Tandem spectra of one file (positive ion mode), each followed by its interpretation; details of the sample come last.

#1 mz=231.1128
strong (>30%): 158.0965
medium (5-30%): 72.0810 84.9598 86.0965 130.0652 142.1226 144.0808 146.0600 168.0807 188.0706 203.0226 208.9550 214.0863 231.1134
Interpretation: Tentative: Tetrahydroharman-3-carboxylic acid (C13H14N2O2, [M+H]+), CC1NC(C(=O)O)Cc2c1[nH]c1ccccc21, or a close isomer. (Alkaloids and derivatives > Harmala alkaloids). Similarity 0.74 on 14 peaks. Eluted at 1.6 min.
Peaks:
- 231.1134 = C13H15N2O2+ precursor
- 214.0863 = C13H12NO2+ (loss of NH3)
- 188.0706 = C11H10NO2+ (loss of C2H5N)
- 168.0807 = C12H10N+ (loss of CH5NO2)
- 158.0965 = C11H12N+ (loss of C2H3NO2)
- 146.0600 = C9H8NO+ (loss of C4H7NO)
- 144.0808 = C10H10N+ (loss of C3H5NO2)
- 130.0652 = C9H8N+

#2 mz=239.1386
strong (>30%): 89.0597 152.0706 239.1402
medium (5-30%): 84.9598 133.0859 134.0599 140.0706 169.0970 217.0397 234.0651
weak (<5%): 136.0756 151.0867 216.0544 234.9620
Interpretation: Ion formula probably C12H19N2O3+. This ion alone may not settle the call. Eluted at 1.6 min.
Peaks:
- 239.1402 = C12H19N2O3+ precursor
- 169.0970 = C8H13N2O2+ (loss of C4H6O)
- 152.0706 = C8H10NO2+ (loss of C4H9NO)
- 151.0867 = C8H11N2O+ (loss of C4H8O2)
- 140.0706 = C7H10NO2+ (loss of C5H9NO)
- 136.0756 = C8H10NO+
- 134.0599 = C8H8NO+

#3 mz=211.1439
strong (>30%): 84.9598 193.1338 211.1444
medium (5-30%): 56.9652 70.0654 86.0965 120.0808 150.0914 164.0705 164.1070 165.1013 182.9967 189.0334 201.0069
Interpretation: Composition C11H19N2O2+; not identified further. Eluted at 1.7 min.
Peaks:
- 211.1444 = C11H19N2O2+ precursor
- 193.1338 = C11H17N2O+ (loss of H2O)
- 165.1013 = C9H13N2O+ (loss of C2H6O)
- 164.1070 = C10H14NO+ (loss of CH5NO)
- 150.0914 = C9H12NO+ (loss of C2H7NO)
- 120.0808 = C8H10N+ (loss of C3H9NO2)
- 86.0965 = C5H12N+
- 70.0654 = C4H8N+

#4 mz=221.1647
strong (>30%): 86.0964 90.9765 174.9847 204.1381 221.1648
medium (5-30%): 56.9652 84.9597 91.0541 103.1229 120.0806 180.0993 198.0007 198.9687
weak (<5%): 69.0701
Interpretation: Ion C13H21N2O+, likely [M+H]+ of C13H20N2O; structure open. Likely class: Benzene and substituted derivatives. Eluted at 1.7 min.
Structure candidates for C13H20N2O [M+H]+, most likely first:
- N-(5-aminopentyl)-2-phenylacetamide, NCCCCCNC(=O)Cc1ccccc1 (in silico) (22%)
- other (78%)
Peaks:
- 221.1648 = C13H21N2O+ precursor
- 204.1381 = C13H18NO+ (loss of NH3)
- 120.0806 = C8H10N+
- 103.1229 = C5H15N2+
- 91.0541 = C7H7+
- 86.0964 = C5H12N+
- 69.0701 = C5H9+

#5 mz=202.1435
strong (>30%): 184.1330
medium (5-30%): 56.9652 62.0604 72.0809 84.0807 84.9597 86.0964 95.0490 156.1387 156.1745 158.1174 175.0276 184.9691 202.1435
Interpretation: Ion formula probably C10H20NO3+. Eluted at 1.8 min.
Peaks:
- 202.1435 = C10H20NO3+ precursor
- 184.1330 = C10H18NO2+ (loss of H2O)
- 158.1174 = C8H16NO2+ (loss of C2H4O)
- 156.1387 = C9H18NO+ (loss of CH2O2)
- 95.0490 = C6H7O+
- 86.0964 = C5H12N+
- 84.0807 = C5H10N+
- 72.0809 = C4H10N+
- 62.0604 = C2H8NO+

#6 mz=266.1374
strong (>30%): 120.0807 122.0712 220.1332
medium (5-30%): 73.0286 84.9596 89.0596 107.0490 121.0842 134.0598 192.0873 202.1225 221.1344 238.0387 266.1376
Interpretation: Composition C14H20NO4+; not identified further. Eluted at 1.8 min.
Peaks:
- 266.1376 = C14H20NO4+ precursor
- 220.1332 = C13H18NO2+ (loss of CH2O2)
- 202.1225 = C13H16NO+ (loss of CH2O2 + H2O)
- 134.0598 = C8H8NO+
- 120.0807 = C8H10N+
- 107.0490 = C7H7O+
- 73.0286 = C3H5O2+

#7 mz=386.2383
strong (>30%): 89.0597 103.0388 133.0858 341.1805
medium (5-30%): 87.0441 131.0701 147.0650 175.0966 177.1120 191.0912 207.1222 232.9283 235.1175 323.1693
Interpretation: Ion C16H36NO9+, likely [M+NH4]+ of C16H32O9; structure open. Eluted at 1.8 min.
Structure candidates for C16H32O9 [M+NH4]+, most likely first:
- CCOC(=O)COCCOCCOCCOCCOCCOCCO (14%)
- other (86%)
Peaks:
- 341.1805 = C14H29O9+ (loss of C2H7N)
- 323.1693 = C14H27O8+ (loss of C2H9NO)
- 207.1222 = C9H19O5+
- 191.0912 = C8H15O5+
- 177.1120 = C8H17O4+
- 175.0966 = C8H15O4+
- 147.0650 = C6H11O4+
- 133.0858 = C6H13O3+
- 131.0701 = C6H11O3+
- 103.0388 = C4H7O3+
- 89.0597 = C4H9O2+
- 87.0441 = C4H7O2+

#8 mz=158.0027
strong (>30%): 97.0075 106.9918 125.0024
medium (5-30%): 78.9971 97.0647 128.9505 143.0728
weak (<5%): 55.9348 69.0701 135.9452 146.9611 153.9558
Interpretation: No annotation. Eluted at 1.9 min.

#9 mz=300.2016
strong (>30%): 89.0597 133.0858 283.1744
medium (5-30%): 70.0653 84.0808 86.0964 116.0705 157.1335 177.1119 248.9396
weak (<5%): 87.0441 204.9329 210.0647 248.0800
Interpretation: Composition C12H30NO7+; not identified further. Likely class: Organooxygen compounds. Eluted at 1.9 min.
Peaks:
- 283.1744 = C12H27O7+ (loss of NH3)
- 133.0858 = C6H13O3+
- 89.0597 = C4H9O2+

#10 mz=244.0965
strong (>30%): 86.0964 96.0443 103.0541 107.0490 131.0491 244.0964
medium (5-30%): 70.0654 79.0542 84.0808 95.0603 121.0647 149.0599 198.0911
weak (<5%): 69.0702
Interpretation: Ion formula probably C14H14NO3+. Eluted at 1.9 min.
Structure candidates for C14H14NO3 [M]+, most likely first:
- 2-(3-hydroxypyridin-1-ium-1-yl)-3-phenylpropanoate, O=C(O)C(Cc1ccccc1)[n+]1cccc(O)c1 (30%)
- other (70%)
Peaks:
- 244.0964 = C14H14NO3+ precursor
- 198.0911 = C13H12NO+ (loss of CH2O2)
- 149.0599 = C9H9O2+ (loss of C5H5NO)
- 131.0491 = C9H7O+
- 121.0647 = C8H9O+
- 107.0490 = C7H7O+
- 103.0541 = C8H7+
- 96.0443 = C5H6NO+
- 79.0542 = C6H7+
- 70.0654 = C4H8N+
- 69.0702 = C5H9+

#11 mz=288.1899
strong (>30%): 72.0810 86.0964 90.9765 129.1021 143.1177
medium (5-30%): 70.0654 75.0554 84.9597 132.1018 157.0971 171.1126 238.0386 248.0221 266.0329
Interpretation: Ion C13H26N3O4+, likely [M+H]+ of C13H25N3O4; structure open. Eluted at 1.9 min.
Structure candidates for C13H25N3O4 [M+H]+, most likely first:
- Gly-Ile-Val, CCC(C)C(NC(=O)CN)C(=O)NC(C(=O)O)C(C)C (7%)
- Gly-Val-Ile, CCC(C)C(NC(=O)C(NC(=O)CN)C(C)C)C(=O)O (6%)
- other (87%)
Peaks:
- 171.1126 = C8H15N2O2+
- 157.0971 = C7H13N2O2+
- 143.1177 = C7H15N2O+
- 132.1018 = C6H14NO2+
- 129.1021 = C6H13N2O+
- 86.0964 = C5H12N+
- 75.0554 = C2H7N2O+
- 72.0810 = C4H10N+
- 70.0654 = C4H8N+

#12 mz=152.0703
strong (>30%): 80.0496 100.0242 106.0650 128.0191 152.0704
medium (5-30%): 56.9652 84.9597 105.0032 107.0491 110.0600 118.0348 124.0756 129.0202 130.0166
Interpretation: Composition C8H10NO2+; not identified further. Eluted at 2.0 min.
Peaks:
- 152.0704 = C8H10NO2+ precursor
- 124.0756 = C7H10NO+ (loss of CO)
- 110.0600 = C6H8NO+ (loss of C2H2O)
- 107.0491 = C7H7O+ (loss of CH3NO)
- 106.0650 = C7H8N+ (loss of CH2O2)
- 80.0496 = C5H6N+ (loss of C3H4O2)

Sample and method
Organism: Homo sapiens
Acquired on: Q Exactive
Study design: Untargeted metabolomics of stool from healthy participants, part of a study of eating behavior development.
Clinical group: healthy
Extract: ethanol-water (9:1)
Material: stool
Method: C18 RP-UHPLC, Q Exactive, positive mode
Dataset: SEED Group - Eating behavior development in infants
